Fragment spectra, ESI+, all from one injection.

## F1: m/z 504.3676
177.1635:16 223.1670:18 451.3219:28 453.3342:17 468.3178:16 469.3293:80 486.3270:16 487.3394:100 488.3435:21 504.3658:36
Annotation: Likely formula C30H46O5 ([M+NH4]+, ion C30H50NO5+). Estimated probability 0.94. Observed at 6.5 min.
Fragment ions: m/z 223.1670 C14H23O2+ | m/z 451.3219 C30H43O3+ loss of 2 H2O + NH3 | m/z 469.3293 C30H45O4+ loss of H2O + NH3 | m/z 487.3394 C30H47O5+ loss of NH3 | m/z 504.3658 C30H50NO5+ precursor

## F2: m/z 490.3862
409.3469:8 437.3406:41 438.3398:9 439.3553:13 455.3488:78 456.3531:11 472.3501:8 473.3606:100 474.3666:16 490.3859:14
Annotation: Likely formula C30H48O4 ([M+NH4]+, ion C30H52NO4+). Estimated probability 0.98. Observed at 5.8 min.
Fragment ions: m/z 409.3469 C29H45O+ loss of CH7NO3 | m/z 437.3406 C30H45O2+ loss of 2 H2O + NH3 | m/z 438.3398 C29H44NO2+ loss of CH8O2 | m/z 455.3488 C30H47O3+ loss of H2O + NH3 | m/z 473.3606 C30H49O4+ loss of NH3 | m/z 490.3859 C30H52NO4+ precursor

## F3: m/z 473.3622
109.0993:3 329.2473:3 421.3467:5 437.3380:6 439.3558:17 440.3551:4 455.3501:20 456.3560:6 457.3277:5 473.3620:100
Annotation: Ion formula C30H49O4+; adduct and structure open. Estimated probability 1.00. Observed at 6.4 min.
Fragment ions: m/z 109.0993 C8H13+ | m/z 329.2473 C22H33O2+ | m/z 437.3380 C30H45O2+ loss of 2 H2O | m/z 455.3501 C30H47O3+ loss of H2O | m/z 457.3277 C29H45O4+ loss of CH4 | m/z 473.3620 C30H49O4+ precursor

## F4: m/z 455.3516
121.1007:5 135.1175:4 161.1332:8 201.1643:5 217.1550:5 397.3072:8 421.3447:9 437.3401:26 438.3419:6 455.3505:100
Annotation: Ion formula C30H47O3+; adduct and structure open. Estimated probability 0.98. Observed at 7.0 min.
Fragment ions: m/z 201.1643 C15H21+ | m/z 397.3072 C27H41O2+ loss of C3H6O | m/z 437.3401 C30H45O2+ loss of H2O | m/z 455.3505 C30H47O3+ precursor

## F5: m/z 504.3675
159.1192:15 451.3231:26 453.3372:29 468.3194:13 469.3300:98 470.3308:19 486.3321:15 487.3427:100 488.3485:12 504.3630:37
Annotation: Likely formula C30H46O5 ([M+NH4]+, ion C30H50NO5+). Estimated probability 0.94. Observed at 6.9 min.
Fragment ions: m/z 451.3231 C30H43O3+ loss of 2 H2O + NH3 | m/z 469.3300 C30H45O4+ loss of H2O + NH3 | m/z 487.3427 C30H47O5+ loss of NH3 | m/z 504.3630 C30H50NO5+ precursor

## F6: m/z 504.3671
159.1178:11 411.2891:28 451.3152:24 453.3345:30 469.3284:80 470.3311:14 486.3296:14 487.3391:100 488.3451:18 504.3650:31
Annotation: Likely formula C30H46O5 ([M+NH4]+, ion C30H50NO5+). Estimated probability 0.93. Observed at 5.9 min.
Fragment ions: m/z 159.1178 C12H15+ | m/z 411.2891 C27H39O3+ loss of C3H11NO2 | m/z 451.3152 C30H43O3+ loss of 2 H2O + NH3 | m/z 469.3284 C30H45O4+ loss of H2O + NH3 | m/z 487.3391 C30H47O5+ loss of NH3 | m/z 504.3650 C30H50NO5+ precursor

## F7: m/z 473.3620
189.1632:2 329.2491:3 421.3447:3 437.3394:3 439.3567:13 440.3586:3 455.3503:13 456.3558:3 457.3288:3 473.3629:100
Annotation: Ion formula C30H49O4+; adduct and structure open. Class: Prenol lipids. Estimated probability 1.00. Observed at 6.4 min.
Fragment ions: m/z 329.2491 C22H33O2+ | m/z 437.3394 C30H45O2+ loss of 2 H2O | m/z 455.3503 C30H47O3+ loss of H2O | m/z 457.3288 C29H45O4+ loss of CH4 | m/z 473.3629 C30H49O4+ precursor

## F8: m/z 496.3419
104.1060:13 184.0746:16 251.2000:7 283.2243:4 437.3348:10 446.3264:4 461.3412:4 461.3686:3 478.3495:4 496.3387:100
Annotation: Level 3: LPC 16:0 | C24H50NO7P | [M+H]+. Observed at 5.5 min.
Fragment ions: m/z 104.1060 C5H14NO+ | m/z 251.2000 C16H27O2+ | m/z 283.2243 C17H31O3+ | m/z 437.3348 C23H50O5P+ loss of CHNO2 | m/z 496.3387 C24H51NO7P+ precursor

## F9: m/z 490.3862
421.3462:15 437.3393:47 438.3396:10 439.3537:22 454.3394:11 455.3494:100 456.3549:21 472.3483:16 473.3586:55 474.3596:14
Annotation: Likely formula C30H48O4 ([M+NH4]+, ion C30H52NO4+). Estimated probability 0.97. Observed at 7.0 min.
Fragment ions: m/z 437.3393 C30H45O2+ loss of 2 H2O + NH3 | m/z 438.3396 C29H44NO2+ loss of CH8O2 | m/z 455.3494 C30H47O3+ loss of H2O + NH3 | m/z 473.3586 C30H49O4+ loss of NH3

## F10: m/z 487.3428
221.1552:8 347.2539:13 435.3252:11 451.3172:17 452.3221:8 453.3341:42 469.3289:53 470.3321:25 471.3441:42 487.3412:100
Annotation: Ion formula C30H47O5+; adduct and structure open. Estimated probability 0.91. Observed at 6.1 min.
Fragment ions: m/z 221.1552 C14H21O2+ | m/z 347.2539 C22H35O3+ | m/z 451.3172 C30H43O3+ loss of 2 H2O | m/z 469.3289 C30H45O4+ loss of H2O | m/z 487.3412 C30H47O5+ precursor

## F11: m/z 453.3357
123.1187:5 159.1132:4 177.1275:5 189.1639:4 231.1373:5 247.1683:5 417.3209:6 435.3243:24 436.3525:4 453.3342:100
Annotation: Ion formula C30H45O3+; adduct and structure open. Estimated probability 0.92. Observed at 6.9 min.
Ranked candidates for C30H44O3 [M+H]+: CC1CCC23CCC4(C)C5(C)CCC6C(C)(C)C(=O)CCC6(C)C5C=CC4(OC2=O)C3C1C: 11% | Melliferone, CC1(C)CCC23CCC4(C)C5(C)CCC6C(C)(C)C(=O)CCC6(C)C5C=CC4(OC2=O)C3C1: 10% | not listed: 79%
Fragment ions: m/z 177.1275 C12H17O+ | m/z 231.1373 C15H19O2+ | m/z 247.1683 C16H23O2+ | m/z 435.3243 C30H43O2+ loss of H2O | m/z 453.3342 C30H45O3+ precursor

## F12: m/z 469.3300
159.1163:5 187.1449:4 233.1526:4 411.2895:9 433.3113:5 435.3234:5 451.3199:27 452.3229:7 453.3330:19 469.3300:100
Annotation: Ion formula C30H45O4+; adduct and structure open. Estimated probability 0.97. Observed at 5.9 min.
Fragment ions: m/z 159.1163 C12H15+ | m/z 233.1526 C15H21O2+ | m/z 411.2895 C27H39O3+ loss of C3H6O | m/z 433.3113 C30H41O2+ loss of 2 H2O | m/z 451.3199 C30H43O3+ loss of H2O | m/z 469.3300 C30H45O4+ precursor

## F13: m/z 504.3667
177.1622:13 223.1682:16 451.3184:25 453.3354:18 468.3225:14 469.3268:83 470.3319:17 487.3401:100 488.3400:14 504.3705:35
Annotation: Likely formula C30H46O5 ([M+NH4]+, ion C30H50NO5+). Estimated probability 0.94. Observed at 6.5 min.
Fragment ions: m/z 223.1682 C14H23O2+ | m/z 451.3184 C30H43O3+ loss of 2 H2O + NH3 | m/z 469.3268 C30H45O4+ loss of H2O + NH3 | m/z 487.3401 C30H47O5+ loss of NH3 | m/z 488.3400 C29H46NO5+ loss of CH4 | m/z 504.3705 C30H50NO5+ precursor

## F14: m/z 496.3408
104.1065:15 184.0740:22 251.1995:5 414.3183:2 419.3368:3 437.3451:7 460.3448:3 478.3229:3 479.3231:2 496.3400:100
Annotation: LPC 16:0, C24H50NO7P, [M+H]+; lysophosphatidylcholine by its class-specific fragments. Observed at 5.6 min.
Fragment ions: m/z 104.1065 C5H14NO+ | m/z 251.1995 C16H27O2+ | m/z 478.3229 C24H49NO6P+ loss of H2O | m/z 496.3400 C24H51NO7P+ precursor

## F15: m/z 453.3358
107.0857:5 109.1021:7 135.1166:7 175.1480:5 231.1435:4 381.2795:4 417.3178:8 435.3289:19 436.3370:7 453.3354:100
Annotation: Ion formula C30H45O3+; adduct and structure open. Estimated probability 0.95. Observed at 6.0 min.
Fragment ions: m/z 107.0857 C8H11+ | m/z 109.1021 C8H13+ | m/z 175.1480 C13H19+ | m/z 381.2795 C26H37O2+ loss of C4H8O | m/z 417.3178 C30H41O+ loss of 2 H2O | m/z 435.3289 C30H43O2+ loss of H2O | m/z 453.3354 C30H45O3+ precursor

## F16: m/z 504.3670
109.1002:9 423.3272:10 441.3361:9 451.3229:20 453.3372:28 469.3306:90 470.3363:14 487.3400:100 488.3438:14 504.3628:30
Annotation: Likely formula C30H46O5 ([M+NH4]+, ion C30H50NO5+). Estimated probability 0.95. Observed at 6.8 min.
Fragment ions: m/z 109.1002 C8H13+ | m/z 423.3272 C29H43O2+ loss of CH7NO3 | m/z 441.3361 C29H45O3+ loss of CH5NO2 | m/z 451.3229 C30H43O3+ loss of 2 H2O + NH3 | m/z 469.3306 C30H45O4+ loss of H2O + NH3 | m/z 487.3400 C30H47O5+ loss of NH3 | m/z 504.3628 C30H50NO5+ precursor

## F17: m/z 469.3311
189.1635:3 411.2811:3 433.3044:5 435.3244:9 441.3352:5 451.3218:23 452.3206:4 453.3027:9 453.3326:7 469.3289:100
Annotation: Ion formula C30H45O4+; adduct and structure open. Estimated probability 0.99. Observed at 6.4 min.
Fragment ions: m/z 433.3044 C30H41O2+ loss of 2 H2O | m/z 441.3352 C29H45O3+ loss of CO | m/z 451.3218 C30H43O3+ loss of H2O | m/z 453.3027 C29H41O4+ loss of CH4 | m/z 469.3289 C30H45O4+ precursor

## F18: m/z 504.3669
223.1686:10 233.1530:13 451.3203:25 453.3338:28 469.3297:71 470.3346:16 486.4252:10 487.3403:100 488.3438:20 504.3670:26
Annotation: Likely formula C30H46O5 ([M+NH4]+, ion C30H50NO5+). Estimated probability 0.94. Observed at 6.6 min.
Fragment ions: m/z 223.1686 C14H23O2+ | m/z 233.1530 C15H21O2+ | m/z 451.3203 C30H43O3+ loss of 2 H2O + NH3 | m/z 469.3297 C30H45O4+ loss of H2O + NH3 | m/z 487.3403 C30H47O5+ loss of NH3 | m/z 504.3670 C30H50NO5+ precursor

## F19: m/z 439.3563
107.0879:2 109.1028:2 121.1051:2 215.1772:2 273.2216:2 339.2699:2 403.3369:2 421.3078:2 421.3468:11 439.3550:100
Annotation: Ion formula C30H47O2+; adduct and structure open. Estimated probability 0.99. Observed at 5.8 min.
Fragment ions: m/z 109.1028 C8H13+ | m/z 215.1772 C16H23+ | m/z 273.2216 C19H29O+ | m/z 339.2699 C24H35O+ | m/z 403.3369 C30H43+ loss of 2 H2O | m/z 421.3468 C30H45O+ loss of H2O | m/z 439.3550 C30H47O2+ precursor

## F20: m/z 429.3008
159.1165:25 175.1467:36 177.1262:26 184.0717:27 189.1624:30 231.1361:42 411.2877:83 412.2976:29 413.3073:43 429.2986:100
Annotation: The ion is best explained as C27H41O4+. Observed at 6.7 min.
Fragment ions: m/z 159.1165 C12H15+ | m/z 175.1467 C13H19+ | m/z 177.1262 C12H17O+ | m/z 231.1361 C15H19O2+ | m/z 411.2877 C27H39O3+ loss of H2O | m/z 429.2986 C27H41O4+ precursor

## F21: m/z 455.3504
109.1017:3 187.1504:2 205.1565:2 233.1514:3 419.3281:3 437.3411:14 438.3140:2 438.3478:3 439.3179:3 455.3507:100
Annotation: Ion formula C30H47O3+; adduct and structure open. Estimated probability 0.96. Observed at 6.8 min.
Fragment ions: m/z 109.1017 C8H13+ | m/z 205.1565 C14H21O+ | m/z 233.1514 C15H21O2+ | m/z 419.3281 C30H43O+ loss of 2 H2O | m/z 437.3411 C30H45O2+ loss of H2O | m/z 439.3179 C29H43O3+ loss of CH4 | m/z 455.3507 C30H47O3+ precursor

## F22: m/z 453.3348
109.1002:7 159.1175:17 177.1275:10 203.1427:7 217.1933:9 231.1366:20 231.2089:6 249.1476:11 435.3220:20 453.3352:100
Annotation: Ion formula C30H45O3+; adduct and structure open. Estimated probability 0.99. Observed at 6.6 min.
Fragment ions: m/z 109.1002 C8H13+ | m/z 159.1175 C12H15+ | m/z 177.1275 C12H17O+ | m/z 203.1427 C14H19O+ | m/z 217.1933 C16H25+ | m/z 231.1366 C15H19O2+ | m/z 231.2089 C17H27+ | m/z 249.1476 C15H21O3+ | m/z 435.3220 C30H43O2+ loss of H2O | m/z 453.3352 C30H45O3+ precursor

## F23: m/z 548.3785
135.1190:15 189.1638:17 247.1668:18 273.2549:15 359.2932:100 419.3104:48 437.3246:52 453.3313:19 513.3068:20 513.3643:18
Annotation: Not annotated. Observed at 5.9 min.

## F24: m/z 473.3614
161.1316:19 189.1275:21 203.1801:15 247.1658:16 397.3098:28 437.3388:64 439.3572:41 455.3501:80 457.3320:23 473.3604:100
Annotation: Ion formula C30H49O4+; adduct and structure open. Class: Prenol lipids. Estimated probability 1.00. Observed at 5.6 min.
Fragment ions: m/z 189.1275 C13H17O+ | m/z 247.1658 C16H23O2+ | m/z 397.3098 C27H41O2+ loss of C3H8O2 | m/z 437.3388 C30H45O2+ loss of 2 H2O | m/z 455.3501 C30H47O3+ loss of H2O | m/z 457.3320 C29H45O4+ loss of CH4 | m/z 473.3604 C30H49O4+ precursor

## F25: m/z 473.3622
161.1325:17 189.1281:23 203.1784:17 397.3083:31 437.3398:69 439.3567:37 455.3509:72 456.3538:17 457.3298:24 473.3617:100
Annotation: Ion formula C30H49O4+; adduct and structure open. Class: Prenol lipids. Estimated probability 1.00. Observed at 5.6 min.
Fragment ions: m/z 189.1281 C13H17O+ | m/z 397.3083 C27H41O2+ loss of C3H8O2 | m/z 437.3398 C30H45O2+ loss of 2 H2O | m/z 455.3509 C30H47O3+ loss of H2O | m/z 457.3298 C29H45O4+ loss of CH4 | m/z 473.3617 C30H49O4+ precursor

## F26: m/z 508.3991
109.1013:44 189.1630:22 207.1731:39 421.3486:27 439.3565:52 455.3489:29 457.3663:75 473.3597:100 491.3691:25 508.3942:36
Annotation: Likely formula C30H50O5 ([M+NH4]+, ion C30H54NO5+). Estimated probability 0.97. Observed at 6.5 min.
Fragment ions: m/z 109.1013 C8H13+ | m/z 207.1731 C14H23O+ | m/z 455.3489 C30H47O3+ loss of 2 H2O + NH3 | m/z 473.3597 C30H49O4+ loss of H2O + NH3 | m/z 491.3691 C30H51O5+ loss of NH3 | m/z 508.3942 C30H54NO5+ precursor

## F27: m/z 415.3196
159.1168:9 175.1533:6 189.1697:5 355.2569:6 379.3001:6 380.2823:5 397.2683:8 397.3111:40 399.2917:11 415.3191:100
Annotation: Ion formula C27H43O3+; adduct and structure open. Class: Steroids and steroid derivatives. Estimated probability 0.99. Observed at 6.2 min.
Fragment ions: m/z 159.1168 C12H15+ | m/z 379.3001 C27H39O+ loss of 2 H2O | m/z 397.3111 C27H41O2+ loss of H2O | m/z 399.2917 C26H39O3+ loss of CH4 | m/z 415.3191 C27H43O3+ precursor

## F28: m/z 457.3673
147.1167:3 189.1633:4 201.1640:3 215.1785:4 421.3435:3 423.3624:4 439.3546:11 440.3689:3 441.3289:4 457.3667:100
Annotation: Ion formula C30H49O3+; adduct and structure open. Estimated probability 0.99. Observed at 6.5 min.
Fragment ions: m/z 147.1167 C11H15+ | m/z 201.1640 C15H21+ | m/z 215.1785 C16H23+ | m/z 421.3435 C30H45O+ loss of 2 H2O | m/z 439.3546 C30H47O2+ loss of H2O | m/z 457.3667 C30H49O3+ precursor

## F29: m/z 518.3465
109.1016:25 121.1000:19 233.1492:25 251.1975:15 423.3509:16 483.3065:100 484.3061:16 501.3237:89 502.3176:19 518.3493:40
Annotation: Ion formula C30H48NO6+; adduct and structure open. Estimated probability 0.90. Observed at 5.6 min.
Ranked candidates for C30H44O6 [M+NH4]+: Ganolucidic acid A, CC(CC(=O)CC(C)C1CC(O)C2(C)C3=C(C(=O)CC12C)C1(C)CCC(=O)C(C)(C)C1CC3)C(=O)O: 19% | not listed: 81%
Fragment ions: m/z 109.1016 C8H13+ | m/z 251.1975 C16H27O2+ | m/z 483.3065 C30H43O5+ loss of H2O + NH3 | m/z 484.3061 C29H42NO5+ loss of CH6O | m/z 501.3237 C30H45O6+ loss of NH3 | m/z 502.3176 C29H44NO6+ loss of CH4 | m/z 518.3493 C30H48NO6+ precursor

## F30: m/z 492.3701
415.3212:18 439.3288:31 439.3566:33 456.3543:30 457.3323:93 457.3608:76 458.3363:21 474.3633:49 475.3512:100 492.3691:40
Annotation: No confident match or formula. Observed at 6.5 min.

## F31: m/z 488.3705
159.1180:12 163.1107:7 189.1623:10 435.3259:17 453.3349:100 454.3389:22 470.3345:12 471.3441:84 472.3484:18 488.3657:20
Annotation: Likely formula C30H46O4 ([M+NH4]+, ion C30H50NO4+). Estimated probability 0.96. Observed at 6.8 min.
Fragment ions: m/z 159.1180 C12H15+ | m/z 163.1107 C11H15O+ | m/z 435.3259 C30H43O2+ loss of 2 H2O + NH3 | m/z 453.3349 C30H45O3+ loss of H2O + NH3 | m/z 471.3441 C30H47O4+ loss of NH3

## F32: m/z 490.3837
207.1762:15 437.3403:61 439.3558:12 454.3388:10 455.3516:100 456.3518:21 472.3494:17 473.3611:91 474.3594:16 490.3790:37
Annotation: Likely formula C30H48O4 ([M+NH4]+, ion C30H52NO4+). Estimated probability 0.97. Observed at 6.1 min.
Fragment ions: m/z 207.1762 C14H23O+ | m/z 437.3403 C30H45O2+ loss of 2 H2O + NH3 | m/z 455.3516 C30H47O3+ loss of H2O + NH3 | m/z 473.3611 C30H49O4+ loss of NH3 | m/z 474.3594 C29H48NO4+ loss of CH4

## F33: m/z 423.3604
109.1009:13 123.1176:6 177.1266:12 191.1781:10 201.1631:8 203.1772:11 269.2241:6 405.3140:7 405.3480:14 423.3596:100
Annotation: Ion formula probably C30H47O+. Estimated probability 0.89. Observed at 7.0 min.
Fragment ions: m/z 109.1009 C8H13+ | m/z 177.1266 C12H17O+ | m/z 201.1631 C15H21+ | m/z 269.2241 C20H29+ | m/z 405.3480 C30H45+ loss of H2O | m/z 423.3596 C30H47O+ precursor

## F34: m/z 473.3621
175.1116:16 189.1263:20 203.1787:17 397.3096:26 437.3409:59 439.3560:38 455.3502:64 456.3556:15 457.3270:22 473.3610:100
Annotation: Ion formula C30H49O4+; adduct and structure open. Class: Prenol lipids. Estimated probability 1.00. Observed at 5.6 min.
Fragment ions: m/z 175.1116 C12H15O+ | m/z 189.1263 C13H17O+ | m/z 397.3096 C27H41O2+ loss of C3H8O2 | m/z 437.3409 C30H45O2+ loss of 2 H2O | m/z 455.3502 C30H47O3+ loss of H2O | m/z 457.3270 C29H45O4+ loss of CH4 | m/z 473.3610 C30H49O4+ precursor

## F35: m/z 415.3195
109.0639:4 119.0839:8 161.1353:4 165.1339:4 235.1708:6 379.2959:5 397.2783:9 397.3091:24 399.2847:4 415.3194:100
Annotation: Ion formula C27H43O3+; adduct and structure open. Estimated probability 0.94. Observed at 5.7 min.
Fragment ions: m/z 109.0639 C7H9O+ | m/z 119.0839 C9H11+ | m/z 235.1708 C15H23O2+ | m/z 379.2959 C27H39O+ loss of 2 H2O | m/z 397.3091 C27H41O2+ loss of H2O | m/z 399.2847 C26H39O3+ loss of CH4 | m/z 415.3194 C27H43O3+ precursor

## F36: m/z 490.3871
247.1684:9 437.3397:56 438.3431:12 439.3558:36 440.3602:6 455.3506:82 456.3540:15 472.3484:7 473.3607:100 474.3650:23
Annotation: Likely formula C30H48O4 ([M+NH4]+, ion C30H52NO4+). Estimated probability 0.97. Observed at 5.6 min.
Fragment ions: m/z 247.1684 C16H23O2+ | m/z 437.3397 C30H45O2+ loss of 2 H2O + NH3 | m/z 455.3506 C30H47O3+ loss of H2O + NH3 | m/z 473.3607 C30H49O4+ loss of NH3

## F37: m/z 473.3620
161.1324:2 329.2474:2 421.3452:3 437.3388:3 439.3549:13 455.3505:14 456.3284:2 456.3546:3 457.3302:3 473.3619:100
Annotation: Ion formula C30H49O4+; adduct and structure open. Estimated probability 1.00. Observed at 6.4 min.
Fragment ions: m/z 329.2474 C22H33O2+ | m/z 437.3388 C30H45O2+ loss of 2 H2O | m/z 455.3505 C30H47O3+ loss of H2O | m/z 457.3302 C29H45O4+ loss of CH4 | m/z 473.3619 C30H49O4+ precursor

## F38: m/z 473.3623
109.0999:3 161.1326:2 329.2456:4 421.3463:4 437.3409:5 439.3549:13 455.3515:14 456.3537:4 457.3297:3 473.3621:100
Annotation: Ion formula C30H49O4+; adduct and structure open. Class: Prenol lipids. Estimated probability 1.00. Observed at 6.4 min.
Fragment ions: m/z 109.0999 C8H13+ | m/z 329.2456 C22H33O2+ | m/z 437.3409 C30H45O2+ loss of 2 H2O | m/z 455.3515 C30H47O3+ loss of H2O | m/z 457.3297 C29H45O4+ loss of CH4 | m/z 473.3621 C30H49O4+ precursor

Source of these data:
Source: Euphorbia fiherenensis
Acquired on: Maxis II q-TOF
Preparation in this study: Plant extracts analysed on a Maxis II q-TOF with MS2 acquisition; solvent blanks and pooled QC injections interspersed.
Title: Various plant parts
Keywords: Euphorbia, LC-MS
